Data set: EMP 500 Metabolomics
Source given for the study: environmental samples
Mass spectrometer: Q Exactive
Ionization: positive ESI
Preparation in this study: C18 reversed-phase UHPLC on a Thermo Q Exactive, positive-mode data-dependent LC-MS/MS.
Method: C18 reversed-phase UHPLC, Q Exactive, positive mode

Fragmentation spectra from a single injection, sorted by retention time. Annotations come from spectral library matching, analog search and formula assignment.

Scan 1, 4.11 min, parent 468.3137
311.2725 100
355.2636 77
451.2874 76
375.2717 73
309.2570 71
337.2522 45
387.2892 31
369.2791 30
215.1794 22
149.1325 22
Ion formula C26H46NO4S+; adduct and structure open. Class: Steroids and steroid derivatives. (p = 0.94)

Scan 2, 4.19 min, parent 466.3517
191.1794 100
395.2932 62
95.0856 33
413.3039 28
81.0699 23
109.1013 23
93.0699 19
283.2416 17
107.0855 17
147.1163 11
Fragments: 395.2932 C27H39O2+, 191.1794 C14H23+. C27H48NO5+; most likely C27H44O5 as [M+NH4]+. No structure assigned. (p = 0.95)

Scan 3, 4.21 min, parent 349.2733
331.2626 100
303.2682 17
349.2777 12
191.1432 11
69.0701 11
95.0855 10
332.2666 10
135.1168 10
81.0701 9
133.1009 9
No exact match. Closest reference: FA 18:3 ([M+H-H2O]+ 261.2213), shifted by +88.0524 (+C4H8O2). Ion formula C22H37O3+. The scaffold is a hypothesis.

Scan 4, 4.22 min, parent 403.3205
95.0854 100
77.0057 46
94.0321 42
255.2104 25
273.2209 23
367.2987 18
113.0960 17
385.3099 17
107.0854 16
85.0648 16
Ion formula C26H43O3+; adduct and structure open. (p = 1.00)

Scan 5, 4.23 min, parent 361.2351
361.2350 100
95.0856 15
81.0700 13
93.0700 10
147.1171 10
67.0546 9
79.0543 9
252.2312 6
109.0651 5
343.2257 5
Tentative composition C22H33O4+. (p = 0.72)

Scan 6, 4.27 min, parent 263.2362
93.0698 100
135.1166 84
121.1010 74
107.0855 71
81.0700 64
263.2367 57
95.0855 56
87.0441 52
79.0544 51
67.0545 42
Main product ions: 135.1166 C10H15+, 121.1010 C9H13+, 107.0855 C8H11+, 95.0855 C7H11+, 93.0698 C7H9+, 81.0700 C6H9+. Ion formula C18H31O+; adduct and structure open. (p = 1.00)

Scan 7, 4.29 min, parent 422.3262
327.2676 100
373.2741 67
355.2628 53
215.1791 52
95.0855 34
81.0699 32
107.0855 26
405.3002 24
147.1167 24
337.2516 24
Ion formula C25H44NO4+; adduct and structure open. Class: Steroids and steroid derivatives. (p = 0.98)

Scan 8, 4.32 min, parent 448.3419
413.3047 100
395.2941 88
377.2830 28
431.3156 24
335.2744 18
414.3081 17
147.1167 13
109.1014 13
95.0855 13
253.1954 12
Fragment formulas: 431.3156 C27H43O4+, 413.3047 C27H41O3+, 395.2941 C27H39O2+, 377.2830 C27H37O+, 335.2744 C25H35+, 147.1167 C11H15+. C27H46NO4+; most likely C27H42O4 as [M+NH4]+. No structure assigned. Class: Steroids and steroid derivatives. (p = 0.95)

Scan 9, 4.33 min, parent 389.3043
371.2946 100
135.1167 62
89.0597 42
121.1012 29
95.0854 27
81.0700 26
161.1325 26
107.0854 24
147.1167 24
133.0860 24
Ion formula C25H41O3+; adduct and structure open. Class: Steroids and steroid derivatives. (p = 1.00).
Candidates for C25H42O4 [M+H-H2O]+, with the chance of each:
23% Methyl Deoxycholate, COC(=O)CCC(C)C1CCC2C3CCC4CC(O)CCC4(C)C3CC(O)C12C
3% COC1CCC2(C)C(CCC3C2CC(O)C2(C)C(C(C)CCC(=O)O)CCC32)C1
74% other

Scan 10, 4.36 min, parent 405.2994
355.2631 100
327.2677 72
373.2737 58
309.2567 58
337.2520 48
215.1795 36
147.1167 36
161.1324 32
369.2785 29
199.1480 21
Losses: CH4O (methanol) to 373.2737. Putatively methyl (3alpha)-3-hydroxy-12-oxocholan-24-oate (C25H40O4, [M+H]+): COC(=O)CCC(C)C1CCC2C3CCC4CC(O)CCC4(C)C3CC(=O)C12C. (Steroids and steroid derivatives) Possibly an in-source product of 7.

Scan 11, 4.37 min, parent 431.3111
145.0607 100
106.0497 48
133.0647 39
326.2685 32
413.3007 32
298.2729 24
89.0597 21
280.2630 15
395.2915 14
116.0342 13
Ion formula C22H43N2O6+; adduct and structure open. Class: Carboxylic acids and derivatives. (p = 1.00)

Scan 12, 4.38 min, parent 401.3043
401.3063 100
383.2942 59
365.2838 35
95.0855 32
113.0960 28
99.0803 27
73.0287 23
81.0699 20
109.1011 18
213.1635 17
Ion formula C26H41O3+; adduct and structure open. (p = 1.00)

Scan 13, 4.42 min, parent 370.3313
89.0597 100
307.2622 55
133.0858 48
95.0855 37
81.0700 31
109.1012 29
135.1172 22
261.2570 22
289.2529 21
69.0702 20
C22H44NO3+; most likely C22H40O3 as [M+NH4]+. No structure assigned. (p = 0.99)

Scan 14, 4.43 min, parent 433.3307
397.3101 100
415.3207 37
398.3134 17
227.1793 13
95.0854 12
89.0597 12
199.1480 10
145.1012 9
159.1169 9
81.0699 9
Ion formula C27H45O4+; adduct and structure open. Class: Steroids and steroid derivatives. (p = 1.00)

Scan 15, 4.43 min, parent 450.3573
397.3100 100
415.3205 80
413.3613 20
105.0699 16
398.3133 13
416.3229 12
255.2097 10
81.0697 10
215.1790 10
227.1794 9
C27H48NO4+; most likely C27H44O4 as [M+NH4]+. No structure assigned. Class: Steroids and steroid derivatives. (p = 0.96)

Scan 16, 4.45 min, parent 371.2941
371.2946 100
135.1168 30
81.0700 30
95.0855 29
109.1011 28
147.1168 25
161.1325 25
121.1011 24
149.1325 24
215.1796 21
Fragment formulas: 135.1168 C10H15+, 81.0700 C6H9+. Ion formula C25H39O2+; adduct and structure open. Class: Steroids and steroid derivatives. (p = 1.00)

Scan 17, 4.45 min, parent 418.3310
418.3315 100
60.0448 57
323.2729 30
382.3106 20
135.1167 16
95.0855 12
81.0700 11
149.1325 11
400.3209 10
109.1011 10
Level 3: related to the [M+H]+ ion of Lithocholyl Ethanolamine, CC(CCC(=O)NCCO)C1CCC2C3CCC4CC(O)CCC4(C)C3CCC12C, with -H2 (-2.0157 Da). That gives C26H43NO3 ([M+H]+). Reads as two fewer hydrogens (one more ring or double bond). Treat the relationship as a lead only.

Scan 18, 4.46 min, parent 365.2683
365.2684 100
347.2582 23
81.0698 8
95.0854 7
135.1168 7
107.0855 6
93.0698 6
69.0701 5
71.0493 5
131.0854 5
Main product ions: 347.2582 C22H35O3+, 95.0854 C7H11+, 81.0698 C6H9+. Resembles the [M+H]+ spectrum of Muronic acid (C=C1C(=O)OC(CCCCCCCCCCCCCC(C)=O)C1C(=O)O, m/z 367.2479); the precursor differs by +CH2 -O. So [M+H]+ of C22H36O4. Treat the relationship as a lead only.

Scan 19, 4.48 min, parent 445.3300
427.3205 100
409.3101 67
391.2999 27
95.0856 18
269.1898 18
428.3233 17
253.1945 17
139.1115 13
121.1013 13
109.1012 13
Level 3: related to the [M+H-2H2O]+ ion of 5beta-Bufol, CC(CCCC(C)(O)CO)C1CCC2C3C(O)CC4CC(O)CCC4(C)C3CC(O)C12C, with +CO (+27.9949 Da). That gives C28H45O4+. Treat the relationship as a lead only.

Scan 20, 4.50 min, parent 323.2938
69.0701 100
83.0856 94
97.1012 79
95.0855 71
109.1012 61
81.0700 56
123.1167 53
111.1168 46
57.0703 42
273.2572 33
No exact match. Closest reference: FA 18:1;O methyl ester ([M+H-H2O]+ 295.2632), shifted by +28.0313 (+C2H4). That gives C21H39O2+. Suggests C2H4 more (chain two carbons longer, or two methyls). The scaffold is a hypothesis.

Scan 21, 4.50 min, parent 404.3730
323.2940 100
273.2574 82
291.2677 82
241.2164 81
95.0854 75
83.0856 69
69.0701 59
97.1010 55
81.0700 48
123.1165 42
C23H50NO4+; most likely C23H46O4 as [M+NH4]+. No structure assigned. (p = 0.98)

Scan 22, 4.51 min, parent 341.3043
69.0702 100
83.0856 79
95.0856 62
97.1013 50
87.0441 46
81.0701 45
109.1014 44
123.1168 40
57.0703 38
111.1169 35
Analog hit: FA 22:1 | [M+H]+ | delta +1.9793 | +O -CH2. That gives C21H40O3 ([M+H]+). The formula is firmer than the structure.

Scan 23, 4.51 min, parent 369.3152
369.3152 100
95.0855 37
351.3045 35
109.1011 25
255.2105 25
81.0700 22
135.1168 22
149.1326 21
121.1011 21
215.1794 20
Ion formula C26H41O+; adduct and structure open. Class: Steroids and steroid derivatives. (p = 1.00)

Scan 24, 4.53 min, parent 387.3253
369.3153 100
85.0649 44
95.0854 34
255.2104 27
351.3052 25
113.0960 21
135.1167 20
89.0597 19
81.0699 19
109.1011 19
Main product ions: 369.3153 C26H41O+, 351.3052 C26H39+, 255.2104 C19H27+, 113.0960 C7H13O+, 95.0854 C7H11+, 85.0649 C5H9O+. Ion formula C26H43O2+; adduct and structure open. Class: Steroids and steroid derivatives. (p = 1.00)

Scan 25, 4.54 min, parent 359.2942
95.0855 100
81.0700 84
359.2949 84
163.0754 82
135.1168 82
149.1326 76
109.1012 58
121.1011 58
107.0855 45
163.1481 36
[M+H-H2O]+ of Lithocholic acid (C24H40O3); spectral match. CC(CCC(=O)O)C1CCC2C3CCC4CC(O)CCC4(C)C3CCC12C. Class: Steroids and steroid derivatives.

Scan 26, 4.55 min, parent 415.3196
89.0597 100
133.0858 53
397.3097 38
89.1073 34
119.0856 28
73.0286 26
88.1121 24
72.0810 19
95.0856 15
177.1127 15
Fragments: 397.3097 C27H41O2+, 119.0856 C9H11+, 73.0286 C3H5O2+. Ion formula C27H43O3+; adduct and structure open. Class: Steroids and steroid derivatives. (p = 1.00)

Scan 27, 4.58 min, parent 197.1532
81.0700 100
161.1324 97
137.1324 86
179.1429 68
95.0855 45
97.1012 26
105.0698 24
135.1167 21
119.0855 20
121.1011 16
Ion formula C12H21O2+; adduct and structure open. (p = 1.00)

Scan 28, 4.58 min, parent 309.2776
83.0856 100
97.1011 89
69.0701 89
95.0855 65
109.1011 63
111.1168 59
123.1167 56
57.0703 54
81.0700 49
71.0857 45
Level 3: related to FA 18:2, with +C2H4 (+28.0313 Da). Formula C20H36O2, [M+H]+. Most simply C2H4 more (chain two carbons longer, or two methyls), position undetermined. The link is tentative.

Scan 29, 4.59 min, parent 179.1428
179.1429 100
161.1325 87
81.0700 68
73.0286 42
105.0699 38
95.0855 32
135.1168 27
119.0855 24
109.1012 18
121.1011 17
Assigned ions: 161.1325 C12H17+, 135.1168 C10H15+, 119.0855 C9H11+, 105.0699 C8H9+, 95.0855 C7H11+, 81.0700 C6H9+. Ion formula C12H19O+; adduct and structure open. (p = 1.00) May be an in-source fragment of 27.

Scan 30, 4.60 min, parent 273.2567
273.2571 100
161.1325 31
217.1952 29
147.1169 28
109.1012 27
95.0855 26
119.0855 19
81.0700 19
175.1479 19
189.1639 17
Ion formula C20H33+; adduct and structure open. (p = 1.00)
